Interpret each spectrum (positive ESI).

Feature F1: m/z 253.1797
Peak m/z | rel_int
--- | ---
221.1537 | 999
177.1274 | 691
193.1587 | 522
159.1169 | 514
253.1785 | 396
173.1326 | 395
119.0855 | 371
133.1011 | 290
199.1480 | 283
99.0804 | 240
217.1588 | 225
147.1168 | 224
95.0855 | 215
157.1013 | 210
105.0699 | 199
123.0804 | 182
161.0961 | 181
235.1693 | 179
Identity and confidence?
Ion formula C15H25O3+; adduct and structure open. (p = 1.00). tR 7.6 min.
Annotated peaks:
95.0855 C7H11+
99.0804 C6H11O+
105.0699 C8H9+
119.0855 C9H11+
123.0804 C8H11O+
133.1011 C10H13+
147.1168 C11H15+
157.1013 C12H13+ loss of C3H12O3
159.1169 C12H15+ loss of C3H10O3
173.1326 C13H17+ loss of C2H8O3
177.1274 C12H17O+ loss of C3H8O2
193.1587 C13H21O+ loss of C2H4O2
199.1480 C15H19+ loss of 3 H2O
217.1588 C15H21O+ loss of 2 H2O
221.1537 C14H21O2+ loss of CH4O
235.1693 C15H23O2+ loss of H2O
253.1785 precursor

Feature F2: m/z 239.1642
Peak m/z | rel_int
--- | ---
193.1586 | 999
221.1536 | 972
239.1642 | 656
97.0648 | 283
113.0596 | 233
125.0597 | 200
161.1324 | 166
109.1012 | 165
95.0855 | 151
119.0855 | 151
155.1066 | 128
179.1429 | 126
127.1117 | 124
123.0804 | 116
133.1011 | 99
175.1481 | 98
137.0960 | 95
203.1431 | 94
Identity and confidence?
Ion formula C14H23O3+; adduct and structure open. (p = 1.00). tR 8.0 min.
Annotated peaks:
95.0855 C7H11+
97.0648 C6H9O+
109.1012 C8H13+
113.0596 C6H9O2+
119.0855 C9H11+
123.0804 C8H11O+
125.0597 C7H9O2+
127.1117 C8H15O+
133.1011 C10H13+
137.0960 C9H13O+
155.1066 C9H15O2+ loss of C5H8O
161.1324 C12H17+ loss of C2H6O3
175.1481 C13H19+ loss of CH2O2 + H2O
179.1429 C12H19O+ loss of C2H4O2
193.1586 C13H21O+ loss of CH2O2
203.1431 C14H19O+ loss of 2 H2O
221.1536 C14H21O2+ loss of H2O
239.1642 precursor

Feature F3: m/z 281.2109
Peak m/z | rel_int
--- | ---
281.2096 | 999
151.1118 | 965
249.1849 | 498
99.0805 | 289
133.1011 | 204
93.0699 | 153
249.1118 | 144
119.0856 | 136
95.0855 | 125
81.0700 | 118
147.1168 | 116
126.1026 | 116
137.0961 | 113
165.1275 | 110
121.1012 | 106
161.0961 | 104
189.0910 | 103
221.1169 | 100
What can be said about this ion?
Ion formula C17H29O3+; adduct and structure open. (p = 0.91). tR 8.3 min.
Annotated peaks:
81.0700 C6H9+
93.0699 C7H9+
95.0855 C7H11+
99.0805 C6H11O+
119.0856 C9H11+
121.1012 C9H13+
133.1011 C10H13+
137.0961 C9H13O+
147.1168 C11H15+
151.1118 C10H15O+
165.1275 C11H17O+
249.1849 C16H25O2+ loss of CH4O
281.2096 precursor

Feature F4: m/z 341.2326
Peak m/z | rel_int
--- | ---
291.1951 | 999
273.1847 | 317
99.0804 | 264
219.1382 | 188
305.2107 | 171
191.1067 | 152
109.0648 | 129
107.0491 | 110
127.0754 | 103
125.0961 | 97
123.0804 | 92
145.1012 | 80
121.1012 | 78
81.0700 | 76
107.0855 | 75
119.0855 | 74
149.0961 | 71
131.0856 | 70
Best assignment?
Ion C19H33O5+, likely [M+H]+ of C19H32O5; structure open. (p = 0.96). tR 8.3 min.
Annotated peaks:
81.0700 C6H9+
99.0804 C6H11O+
107.0491 C7H7O+
107.0855 C8H11+
109.0648 C7H9O+
119.0855 C9H11+
121.1012 C9H13+
123.0804 C8H11O+
125.0961 C8H13O+
127.0754 C7H11O2+
131.0856 C10H11+
145.1012 C11H13+
149.0961 C10H13O+
273.1847 C18H25O2+ loss of CH8O3
291.1951 C18H27O3+ loss of CH6O2
305.2107 C19H29O3+ loss of 2 H2O

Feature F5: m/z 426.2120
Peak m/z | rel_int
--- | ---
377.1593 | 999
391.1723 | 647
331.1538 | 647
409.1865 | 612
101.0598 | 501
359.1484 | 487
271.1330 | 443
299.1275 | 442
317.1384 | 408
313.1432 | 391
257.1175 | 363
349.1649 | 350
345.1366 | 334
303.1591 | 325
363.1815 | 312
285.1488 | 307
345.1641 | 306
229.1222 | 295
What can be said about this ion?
Ion C21H32NO8+, likely [M+NH4]+ of C21H28O8; structure open. (p = 0.94). tR 7.9 min.
Annotated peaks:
101.0598 C5H9O2+
229.1222 C15H17O2+
285.1488 C18H21O3+
299.1275 C18H19O4+
303.1591 C18H23O4+
313.1432 C19H21O4+
317.1384 C18H21O5+
331.1538 C19H23O5+ loss of C2H9NO3
349.1649 C19H25O6+ loss of C2H7NO2
359.1484 C20H23O6+ loss of CH9NO2
363.1815 C20H27O6+ loss of CH5NO2
377.1593 C20H25O7+ loss of CH7NO
409.1865 C21H29O8+ loss of NH3

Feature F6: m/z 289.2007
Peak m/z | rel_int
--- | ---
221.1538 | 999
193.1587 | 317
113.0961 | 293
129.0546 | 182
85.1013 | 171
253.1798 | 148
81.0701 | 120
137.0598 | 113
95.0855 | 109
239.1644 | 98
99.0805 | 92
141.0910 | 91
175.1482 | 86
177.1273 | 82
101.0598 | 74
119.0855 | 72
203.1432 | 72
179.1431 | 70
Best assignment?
Ion C15H29O5+, likely [M+H]+ of C15H28O5; structure open. (p = 1.00). tR 8.1 min.
Annotated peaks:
81.0701 C6H9+
85.1013 C6H13+
95.0855 C7H11+
99.0805 C6H11O+
101.0598 C5H9O2+
113.0961 C7H13O+
119.0855 C9H11+
129.0546 C6H9O3+
137.0598 C8H9O2+
141.0910 C8H13O2+
175.1482 C13H19+
177.1273 C12H17O+
179.1431 C12H19O+
193.1587 C13H21O+ loss of C2H8O4
203.1432 C14H19O+ loss of CH10O4
221.1538 C14H21O2+ loss of CH8O3
239.1644 C14H23O3+ loss of CH6O2
253.1798 C15H25O3+ loss of 2 H2O

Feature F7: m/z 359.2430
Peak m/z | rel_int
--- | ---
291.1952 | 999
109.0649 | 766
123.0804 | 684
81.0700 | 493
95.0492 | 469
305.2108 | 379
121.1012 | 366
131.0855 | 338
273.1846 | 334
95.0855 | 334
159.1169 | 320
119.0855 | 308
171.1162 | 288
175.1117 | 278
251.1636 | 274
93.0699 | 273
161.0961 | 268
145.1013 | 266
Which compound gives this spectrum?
Ion C19H35O6+, likely [M+H]+ of C19H34O6; structure open. Likely class: Fatty Acyls. (p = 0.95). tR 7.8 min.
Annotated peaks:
81.0700 C6H9+
93.0699 C7H9+
95.0492 C6H7O+
95.0855 C7H11+
109.0649 C7H9O+
119.0855 C9H11+
121.1012 C9H13+
123.0804 C8H11O+
131.0855 C10H11+
145.1013 C11H13+
159.1169 C12H15+
161.0961 C11H13O+
171.1162 C13H15+
175.1117 C12H15O+
273.1846 C18H25O2+ loss of CH10O4
291.1952 C18H27O3+ loss of CH8O3
305.2108 C19H29O3+ loss of 3 H2O

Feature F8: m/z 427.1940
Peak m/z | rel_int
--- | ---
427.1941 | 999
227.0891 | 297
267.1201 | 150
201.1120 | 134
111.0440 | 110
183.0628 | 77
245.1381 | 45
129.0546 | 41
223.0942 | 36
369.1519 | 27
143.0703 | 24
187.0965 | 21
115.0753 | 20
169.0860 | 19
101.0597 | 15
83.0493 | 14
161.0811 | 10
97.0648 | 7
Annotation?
Ion C19H32NaO9+, likely [M+Na]+ of C19H32O9; structure open. (p = 0.97). tR 8.2 min.
Annotated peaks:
83.0493 C5H7O+
101.0597 C5H9O2+
111.0440 C6H7O2+
115.0753 C6H11O2+
129.0546 C6H9O3+
143.0703 C7H11O3+
169.0860 C9H13O3+
183.0628 C7H12NaO4+
187.0965 C9H15O4+
201.1120 C10H17O4+
223.0942 C10H16NaO4+
227.0891 C9H16NaO5+
245.1381 C12H21O5+
267.1201 C12H20NaO5+
369.1519 C16H26NaO8+ loss of C3H6O
427.1941 precursor

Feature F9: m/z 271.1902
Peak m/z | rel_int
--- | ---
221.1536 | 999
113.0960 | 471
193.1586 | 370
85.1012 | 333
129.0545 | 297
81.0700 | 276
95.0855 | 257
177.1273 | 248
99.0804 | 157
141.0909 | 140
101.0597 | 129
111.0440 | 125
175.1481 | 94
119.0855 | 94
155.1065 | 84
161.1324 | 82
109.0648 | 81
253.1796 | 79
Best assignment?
Ion C15H27O4+, likely [M+H]+ of C15H26O4; structure open. (p = 0.86). tR 8.0 min.
Annotated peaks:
81.0700 C6H9+
85.1012 C6H13+
95.0855 C7H11+
99.0804 C6H11O+
101.0597 C5H9O2+
109.0648 C7H9O+
111.0440 C6H7O2+
113.0960 C7H13O+
119.0855 C9H11+
129.0545 C6H9O3+
141.0909 C8H13O2+
155.1065 C9H15O2+
161.1324 C12H17+
175.1481 C13H19+ loss of C2H8O4
177.1273 C12H17O+ loss of C3H10O3
193.1586 C13H21O+ loss of C2H6O3
221.1536 C14H21O2+ loss of CH6O2
253.1796 C15H25O3+ loss of H2O

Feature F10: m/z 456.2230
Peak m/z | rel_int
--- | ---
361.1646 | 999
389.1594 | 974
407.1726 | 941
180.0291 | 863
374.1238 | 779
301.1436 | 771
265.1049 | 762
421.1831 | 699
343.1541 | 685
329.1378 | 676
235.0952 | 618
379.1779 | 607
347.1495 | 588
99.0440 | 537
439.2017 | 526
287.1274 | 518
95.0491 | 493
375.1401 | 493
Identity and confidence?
Ion formula C22H34NO9+; adduct and structure open. (p = 0.99). tR 7.6 min.
Annotated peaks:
95.0491 C6H7O+
99.0440 C5H7O2+
180.0291 C8H6NO4+
329.1378 C19H21O5+
343.1541 C20H23O5+
347.1495 C19H23O6+
361.1646 C20H25O6+ loss of C2H9NO3
389.1594 C21H25O7+ loss of CH9NO2

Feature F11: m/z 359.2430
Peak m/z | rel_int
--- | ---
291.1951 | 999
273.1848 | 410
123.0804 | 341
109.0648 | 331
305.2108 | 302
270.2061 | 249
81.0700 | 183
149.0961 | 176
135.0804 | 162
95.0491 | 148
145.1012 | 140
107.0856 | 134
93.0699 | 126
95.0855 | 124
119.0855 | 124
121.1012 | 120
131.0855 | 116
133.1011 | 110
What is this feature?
Ion C19H35O6+, likely [M+H]+ of C19H34O6; structure open. (p = 0.94). tR 7.7 min.
Annotated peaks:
81.0700 C6H9+
93.0699 C7H9+
95.0491 C6H7O+
95.0855 C7H11+
107.0856 C8H11+
109.0648 C7H9O+
119.0855 C9H11+
121.1012 C9H13+
123.0804 C8H11O+
131.0855 C10H11+
133.1011 C10H13+
135.0804 C9H11O+
145.1012 C11H13+
149.0961 C10H13O+
273.1848 C18H25O2+ loss of CH10O4
291.1951 C18H27O3+ loss of CH8O3
305.2108 C19H29O3+ loss of 3 H2O

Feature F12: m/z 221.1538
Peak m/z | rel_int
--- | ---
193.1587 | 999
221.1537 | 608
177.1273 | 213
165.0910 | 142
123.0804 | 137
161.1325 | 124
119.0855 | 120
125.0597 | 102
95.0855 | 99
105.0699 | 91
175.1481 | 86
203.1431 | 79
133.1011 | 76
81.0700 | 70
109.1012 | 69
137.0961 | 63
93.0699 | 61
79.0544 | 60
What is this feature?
Ion formula C14H21O2+; adduct and structure open. (p = 1.00). tR 8.0 min.
Annotated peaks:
79.0544 C6H7+
81.0700 C6H9+
93.0699 C7H9+
95.0855 C7H11+
105.0699 C8H9+
109.1012 C8H13+
119.0855 C9H11+
123.0804 C8H11O+ loss of C6H10O
125.0597 C7H9O2+ loss of C7H12
133.1011 C10H13+ loss of C4H8O2
137.0961 C9H13O+ loss of C5H8O
161.1325 C12H17+ loss of C2H4O2
165.0910 C10H13O2+ loss of C4H8
175.1481 C13H19+ loss of CH2O2
177.1273 C12H17O+ loss of C2H4O
193.1587 C13H21O+ loss of CO
203.1431 C14H19O+ loss of H2O
221.1537 precursor

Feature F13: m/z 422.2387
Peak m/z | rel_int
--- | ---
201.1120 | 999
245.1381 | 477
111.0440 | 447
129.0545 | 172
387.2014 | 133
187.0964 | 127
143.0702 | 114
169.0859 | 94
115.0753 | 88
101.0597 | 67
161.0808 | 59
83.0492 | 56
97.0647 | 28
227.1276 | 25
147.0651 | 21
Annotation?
Ion C19H36NO9+, likely [M+NH4]+ of C19H32O9; structure open. (p = 0.98). tR 8.1 min.
Annotated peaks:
83.0492 C5H7O+
101.0597 C5H9O2+
111.0440 C6H7O2+
115.0753 C6H11O2+
129.0545 C6H9O3+
143.0702 C7H11O3+
161.0808 C7H13O4+
169.0859 C9H13O3+
187.0964 C9H15O4+
201.1120 C10H17O4+
245.1381 C12H21O5+
387.2014 C19H31O8+ loss of H2O + NH3

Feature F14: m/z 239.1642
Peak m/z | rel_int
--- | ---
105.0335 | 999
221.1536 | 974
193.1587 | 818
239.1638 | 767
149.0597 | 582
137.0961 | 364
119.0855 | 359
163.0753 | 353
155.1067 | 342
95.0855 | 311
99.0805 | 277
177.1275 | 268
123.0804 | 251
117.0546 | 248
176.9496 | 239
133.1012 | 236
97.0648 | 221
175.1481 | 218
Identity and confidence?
Ion formula C14H23O3+; adduct and structure open. (p = 1.00). tR 7.6 min.
Annotated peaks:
95.0855 C7H11+
97.0648 C6H9O+
99.0805 C6H11O+
105.0335 C7H5O+
117.0546 C5H9O3+
119.0855 C9H11+
123.0804 C8H11O+
133.1012 C10H13+
137.0961 C9H13O+
155.1067 C9H15O2+ loss of C5H8O
175.1481 C13H19+ loss of CH2O2 + H2O
177.1275 C12H17O+ loss of C2H6O2
193.1587 C13H21O+ loss of CH2O2
221.1536 C14H21O2+ loss of H2O
239.1638 precursor

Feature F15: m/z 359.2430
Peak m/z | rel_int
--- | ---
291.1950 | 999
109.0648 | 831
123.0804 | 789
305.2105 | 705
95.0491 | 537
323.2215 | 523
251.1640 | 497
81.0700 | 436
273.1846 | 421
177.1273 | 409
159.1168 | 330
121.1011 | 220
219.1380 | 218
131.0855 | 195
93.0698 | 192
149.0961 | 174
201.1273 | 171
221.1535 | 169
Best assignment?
Ion C19H35O6+, likely [M+H]+ of C19H34O6; structure open. (p = 0.97). tR 7.9 min.
Annotated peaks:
81.0700 C6H9+
93.0698 C7H9+
95.0491 C6H7O+
109.0648 C7H9O+
121.1011 C9H13+
123.0804 C8H11O+
131.0855 C10H11+
149.0961 C10H13O+
159.1168 C12H15+
177.1273 C12H17O+
273.1846 C18H25O2+ loss of CH10O4
291.1950 C18H27O3+ loss of CH8O3
305.2105 C19H29O3+ loss of 3 H2O
323.2215 C19H31O4+ loss of 2 H2O

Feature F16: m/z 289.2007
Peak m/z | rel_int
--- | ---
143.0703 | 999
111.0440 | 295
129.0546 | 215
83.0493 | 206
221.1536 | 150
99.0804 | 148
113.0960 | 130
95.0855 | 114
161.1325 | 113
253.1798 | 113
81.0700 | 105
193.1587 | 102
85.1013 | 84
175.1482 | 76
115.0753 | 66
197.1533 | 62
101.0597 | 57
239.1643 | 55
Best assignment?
Ion C15H29O5+, likely [M+H]+ of C15H28O5; structure open. (p = 0.99). tR 7.6 min.
Annotated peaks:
81.0700 C6H9+
83.0493 C5H7O+
85.1013 C6H13+
95.0855 C7H11+
99.0804 C6H11O+
101.0597 C5H9O2+
111.0440 C6H7O2+
113.0960 C7H13O+
115.0753 C6H11O2+
129.0546 C6H9O3+
143.0703 C7H11O3+
161.1325 C12H17+
175.1482 C13H19+
193.1587 C13H21O+ loss of C2H8O4
197.1533 C12H21O2+ loss of C3H8O3
221.1536 C14H21O2+ loss of CH8O3
239.1643 C14H23O3+ loss of CH6O2
253.1798 C15H25O3+ loss of 2 H2O

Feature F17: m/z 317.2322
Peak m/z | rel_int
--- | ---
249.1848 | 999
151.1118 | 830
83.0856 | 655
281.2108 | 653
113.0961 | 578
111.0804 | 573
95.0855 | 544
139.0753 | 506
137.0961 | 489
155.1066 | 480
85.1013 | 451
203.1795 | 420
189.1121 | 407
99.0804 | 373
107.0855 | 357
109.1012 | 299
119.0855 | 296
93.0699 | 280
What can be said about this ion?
Ion C17H33O5+, likely [M+H]+ of C17H32O5; structure open. (p = 0.97). tR 8.3 min.
Annotated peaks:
83.0856 C6H11+
85.1013 C6H13+
93.0699 C7H9+
95.0855 C7H11+
99.0804 C6H11O+
107.0855 C8H11+
109.1012 C8H13+
111.0804 C7H11O+
113.0961 C7H13O+
119.0855 C9H11+
137.0961 C9H13O+
139.0753 C8H11O2+
151.1118 C10H15O+
155.1066 C9H15O2+
189.1121 C9H17O4+
203.1795 C15H23+
249.1848 C16H25O2+ loss of CH8O3
281.2108 C17H29O3+ loss of 2 H2O

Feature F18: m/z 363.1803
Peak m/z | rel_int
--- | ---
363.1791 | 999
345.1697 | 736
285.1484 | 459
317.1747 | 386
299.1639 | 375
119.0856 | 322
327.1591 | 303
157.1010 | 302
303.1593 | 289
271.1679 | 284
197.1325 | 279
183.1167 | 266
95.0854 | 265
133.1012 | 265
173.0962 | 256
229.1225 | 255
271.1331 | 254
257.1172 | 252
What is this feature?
Ion formula C20H27O6+; adduct and structure open. (p = 1.00). tR 7.7 min.
Annotated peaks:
95.0854 C7H11+
119.0856 C9H11+
133.1012 C10H13+
157.1010 C12H13+
173.0962 C12H13O+
183.1167 C14H15+
197.1325 C15H17+
229.1225 C15H17O2+
257.1172 C16H17O3+
271.1331 C17H19O3+ loss of C3H8O3
285.1484 C18H21O3+ loss of C2H6O3
299.1639 C19H23O3+ loss of CH2O2 + H2O
303.1593 C18H23O4+ loss of C2H4O2
317.1747 C19H25O4+ loss of CH2O2
327.1591 C20H23O4+ loss of 2 H2O
345.1697 C20H25O5+ loss of H2O
363.1791 precursor

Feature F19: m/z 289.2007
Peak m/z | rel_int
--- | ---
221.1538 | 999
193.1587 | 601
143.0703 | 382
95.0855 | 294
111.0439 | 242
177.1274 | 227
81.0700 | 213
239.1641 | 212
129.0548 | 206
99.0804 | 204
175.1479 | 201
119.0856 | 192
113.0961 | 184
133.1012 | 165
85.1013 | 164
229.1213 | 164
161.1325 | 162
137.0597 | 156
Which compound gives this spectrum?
Ion C15H29O5+, likely [M+H]+ of C15H28O5; structure open. (p = 0.98). tR 7.7 min.
Annotated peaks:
81.0700 C6H9+
85.1013 C6H13+
95.0855 C7H11+
99.0804 C6H11O+
111.0439 C6H7O2+
113.0961 C7H13O+
119.0856 C9H11+
129.0548 C6H9O3+
133.1012 C10H13+
137.0597 C8H9O2+
143.0703 C7H11O3+
161.1325 C12H17+
175.1479 C13H19+
177.1274 C12H17O+
193.1587 C13H21O+ loss of C2H8O4
221.1538 C14H21O2+ loss of CH8O3
239.1641 C14H23O3+ loss of CH6O2

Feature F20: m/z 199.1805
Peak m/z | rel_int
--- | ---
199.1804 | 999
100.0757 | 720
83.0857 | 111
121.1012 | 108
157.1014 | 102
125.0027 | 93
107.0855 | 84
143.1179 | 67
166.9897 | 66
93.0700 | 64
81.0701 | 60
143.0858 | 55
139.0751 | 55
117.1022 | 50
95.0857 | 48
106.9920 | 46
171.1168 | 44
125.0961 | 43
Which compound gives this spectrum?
Ion C11H23N2O+, likely [M+H]+ of C11H22N2O; structure open. (p = 0.94). tR 7.7 min.
Annotated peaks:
81.0701 C6H9+
83.0857 C6H11+
93.0700 C7H9+
95.0857 C7H11+
100.0757 C5H10NO+ loss of C6H13N
107.0855 C8H11+ loss of C3H12N2O
117.1022 C5H13N2O+ loss of C6H10
121.1012 C9H13+ loss of C2H10N2O
125.0961 C8H13O+ loss of C3H10N2
143.1179 C7H15N2O+ loss of C4H8
199.1804 precursor

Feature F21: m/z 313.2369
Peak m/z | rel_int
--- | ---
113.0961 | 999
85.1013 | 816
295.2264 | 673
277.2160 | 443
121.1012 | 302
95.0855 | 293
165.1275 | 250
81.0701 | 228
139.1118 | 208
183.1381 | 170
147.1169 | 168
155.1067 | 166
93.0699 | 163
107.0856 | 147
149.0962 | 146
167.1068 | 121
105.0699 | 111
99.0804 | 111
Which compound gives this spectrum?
Ion formula C18H33O4+; adduct and structure open. (p = 0.99). tR 8.2 min.
Annotated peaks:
81.0701 C6H9+
85.1013 C6H13+
93.0699 C7H9+
95.0855 C7H11+
99.0804 C6H11O+
105.0699 C8H9+
107.0856 C8H11+
113.0961 C7H13O+
121.1012 C9H13+
139.1118 C9H15O+
147.1169 C11H15+
149.0962 C10H13O+
155.1067 C9H15O2+
165.1275 C11H17O+
167.1068 C10H15O2+
183.1381 C11H19O2+
277.2160 C18H29O2+ loss of 2 H2O
295.2264 C18H31O3+ loss of H2O

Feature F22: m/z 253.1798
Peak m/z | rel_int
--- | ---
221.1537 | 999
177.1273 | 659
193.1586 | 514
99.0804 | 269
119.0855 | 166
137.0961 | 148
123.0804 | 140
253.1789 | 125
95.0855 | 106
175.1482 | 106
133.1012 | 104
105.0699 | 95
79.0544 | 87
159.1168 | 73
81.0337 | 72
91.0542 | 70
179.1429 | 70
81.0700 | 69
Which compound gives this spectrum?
Ion formula C15H25O3+; adduct and structure open. (p = 1.00). tR 7.9 min.
Annotated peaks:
79.0544 C6H7+
81.0337 C5H5O+
81.0700 C6H9+
91.0542 C7H7+
95.0855 C7H11+
99.0804 C6H11O+
105.0699 C8H9+
119.0855 C9H11+
123.0804 C8H11O+
133.1012 C10H13+
137.0961 C9H13O+
159.1168 C12H15+ loss of C3H10O3
175.1482 C13H19+ loss of C2H6O3
177.1273 C12H17O+ loss of C3H8O2
179.1429 C12H19O+ loss of C3H6O2
193.1586 C13H21O+ loss of C2H4O2
221.1537 C14H21O2+ loss of CH4O
253.1789 precursor

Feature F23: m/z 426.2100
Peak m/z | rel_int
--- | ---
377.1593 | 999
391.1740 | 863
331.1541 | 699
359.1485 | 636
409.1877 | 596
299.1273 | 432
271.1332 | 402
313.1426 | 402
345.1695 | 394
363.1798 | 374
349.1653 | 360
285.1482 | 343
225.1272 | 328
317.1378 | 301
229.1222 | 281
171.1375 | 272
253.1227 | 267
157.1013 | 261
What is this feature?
Ion C21H32NO8+, likely [M+NH4]+ of C21H28O8; structure open. (p = 0.95). tR 7.7 min.
Annotated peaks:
157.1013 C12H13+
171.1375 C10H19O2+
225.1272 C16H17O+
229.1222 C15H17O2+
285.1482 C18H21O3+
299.1273 C18H19O4+
313.1426 C19H21O4+
317.1378 C18H21O5+
331.1541 C19H23O5+ loss of C2H9NO3
345.1695 C20H25O5+ loss of CH7NO3
349.1653 C19H25O6+ loss of C2H7NO2
359.1485 C20H23O6+ loss of CH9NO2
363.1798 C20H27O6+ loss of CH5NO2
377.1593 C20H25O7+ loss of CH7NO
391.1740 C21H27O7+ loss of H2O + NH3

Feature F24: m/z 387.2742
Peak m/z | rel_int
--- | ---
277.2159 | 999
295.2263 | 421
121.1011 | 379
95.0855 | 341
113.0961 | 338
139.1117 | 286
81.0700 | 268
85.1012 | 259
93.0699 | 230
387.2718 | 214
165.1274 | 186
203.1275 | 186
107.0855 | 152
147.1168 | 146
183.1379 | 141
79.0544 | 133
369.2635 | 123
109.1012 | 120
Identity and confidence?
Ion formula C21H39O6+; adduct and structure open. (p = 0.97). tR 7.5 min.
Annotated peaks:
79.0544 C6H7+
81.0700 C6H9+
85.1012 C6H13+
93.0699 C7H9+
95.0855 C7H11+
107.0855 C8H11+
109.1012 C8H13+
113.0961 C7H13O+
121.1011 C9H13+
139.1117 C9H15O+
147.1168 C11H15+
165.1274 C11H17O+
183.1379 C11H19O2+
203.1275 C10H19O4+
277.2159 C18H29O2+
295.2263 C18H31O3+ loss of C3H8O3
369.2635 C21H37O5+ loss of H2O
387.2718 precursor

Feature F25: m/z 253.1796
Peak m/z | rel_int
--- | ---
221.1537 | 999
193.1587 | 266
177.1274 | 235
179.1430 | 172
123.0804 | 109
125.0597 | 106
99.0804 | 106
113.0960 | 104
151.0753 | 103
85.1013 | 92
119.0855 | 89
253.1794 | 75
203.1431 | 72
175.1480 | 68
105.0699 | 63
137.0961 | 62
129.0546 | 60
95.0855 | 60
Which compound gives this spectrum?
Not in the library, but it fragments like Methyl jasmonate (CCC=CCC1C(=O)CCC1CC(=O)OC) offset by +28.0313 = +C2H4. Ion C15H25O3+, neutral C15H24O3. The scaffold is a hypothesis. tR 8.0 min.
Annotated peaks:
85.1013 C6H13+
95.0855 C7H11+
105.0699 C8H9+
113.0960 C7H13O+
119.0855 C9H11+
123.0804 C8H11O+
137.0961 C9H13O+
151.0753 C9H11O2+
175.1480 C13H19+ loss of C2H6O3
177.1274 C12H17O+ loss of C3H8O2
179.1430 C12H19O+ loss of C3H6O2
193.1587 C13H21O+ loss of C2H4O2
203.1431 C14H19O+ loss of CH6O2
221.1537 C14H21O2+ loss of CH4O
253.1794 precursor

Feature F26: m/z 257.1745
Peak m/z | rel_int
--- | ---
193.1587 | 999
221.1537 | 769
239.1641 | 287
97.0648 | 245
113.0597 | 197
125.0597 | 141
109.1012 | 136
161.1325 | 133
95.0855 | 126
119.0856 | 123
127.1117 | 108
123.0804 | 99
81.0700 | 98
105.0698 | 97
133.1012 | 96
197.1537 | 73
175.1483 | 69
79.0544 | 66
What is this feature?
Ion formula C14H25O4+; adduct and structure open. (p = 1.00). tR 8.0 min.
Annotated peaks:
79.0544 C6H7+
81.0700 C6H9+
95.0855 C7H11+
97.0648 C6H9O+
105.0698 C8H9+
109.1012 C8H13+
113.0597 C6H9O2+
119.0856 C9H11+
123.0804 C8H11O+
125.0597 C7H9O2+
127.1117 C8H15O+
133.1012 C10H13+
161.1325 C12H17+ loss of C2H8O4
175.1483 C13H19+ loss of CH6O4
193.1587 C13H21O+ loss of CH2O2 + H2O
197.1537 C12H21O2+ loss of C2H4O2
221.1537 C14H21O2+ loss of 2 H2O
239.1641 C14H23O3+ loss of H2O

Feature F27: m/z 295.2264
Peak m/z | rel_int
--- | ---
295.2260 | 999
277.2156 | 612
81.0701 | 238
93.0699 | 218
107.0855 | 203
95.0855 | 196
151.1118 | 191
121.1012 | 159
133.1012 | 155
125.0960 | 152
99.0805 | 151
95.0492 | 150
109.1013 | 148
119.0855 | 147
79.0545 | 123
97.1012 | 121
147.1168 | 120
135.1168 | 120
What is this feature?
Ion formula C18H31O3+; adduct and structure open. Likely class: Fatty Acyls. (p = 1.00). tR 8.2 min.
Annotated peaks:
79.0545 C6H7+
81.0701 C6H9+
93.0699 C7H9+
95.0492 C6H7O+
95.0855 C7H11+
97.1012 C7H13+
99.0805 C6H11O+
107.0855 C8H11+
109.1013 C8H13+
119.0855 C9H11+
121.1012 C9H13+
125.0960 C8H13O+
133.1012 C10H13+
135.1168 C10H15+
147.1168 C11H15+
151.1118 C10H15O+
277.2156 C18H29O2+ loss of H2O
295.2260 precursor

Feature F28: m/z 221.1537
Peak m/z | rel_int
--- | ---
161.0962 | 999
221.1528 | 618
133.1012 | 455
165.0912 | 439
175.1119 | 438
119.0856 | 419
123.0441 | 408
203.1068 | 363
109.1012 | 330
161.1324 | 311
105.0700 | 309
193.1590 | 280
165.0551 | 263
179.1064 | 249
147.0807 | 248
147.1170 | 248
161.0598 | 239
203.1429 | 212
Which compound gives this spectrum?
Ion formula C14H21O2+; adduct and structure open. (p = 0.99). tR 7.7 min.
Annotated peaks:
105.0700 C8H9+
109.1012 C8H13+
119.0856 C9H11+
123.0441 C7H7O2+ loss of C7H14
133.1012 C10H13+ loss of C4H8O2
147.0807 C10H11O+ loss of C4H10O
147.1170 C11H15+ loss of C3H6O2
161.0962 C11H13O+ loss of C3H8O
161.1324 C12H17+ loss of C2H4O2
165.0912 C10H13O2+ loss of C4H8
175.1119 C12H15O+ loss of C2H6O
179.1064 C11H15O2+ loss of C3H6
193.1590 C13H21O+ loss of CO
203.1429 C14H19O+ loss of H2O
221.1528 precursor

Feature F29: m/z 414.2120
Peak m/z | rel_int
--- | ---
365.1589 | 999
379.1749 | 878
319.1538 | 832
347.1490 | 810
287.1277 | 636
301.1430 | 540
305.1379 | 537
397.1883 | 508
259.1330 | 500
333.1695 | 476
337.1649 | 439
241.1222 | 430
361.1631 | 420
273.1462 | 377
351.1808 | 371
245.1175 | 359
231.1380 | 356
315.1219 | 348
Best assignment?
Ion C20H32NO8+, likely [M+NH4]+ of C20H28O8; structure open. (p = 0.98). tR 7.6 min.
Annotated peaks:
231.1380 C15H19O2+
287.1277 C17H19O4+
301.1430 C18H21O4+
305.1379 C17H21O5+
315.1219 C18H19O5+ loss of C2H13NO3
319.1538 C18H23O5+ loss of C2H9NO3
333.1695 C19H25O5+ loss of CH7NO3
337.1649 C18H25O6+ loss of C2H7NO2
347.1490 C19H23O6+ loss of CH9NO2
351.1808 C19H27O6+ loss of CH5NO2
365.1589 C19H25O7+ loss of CH7NO
379.1749 C20H27O7+ loss of H2O + NH3

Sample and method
Source given for the study: environmental samples
Acquired on: Q Exactive
Material: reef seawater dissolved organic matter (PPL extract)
Setting: coral reef, Moorea
Extract: solid-phase extraction (PPL)
Data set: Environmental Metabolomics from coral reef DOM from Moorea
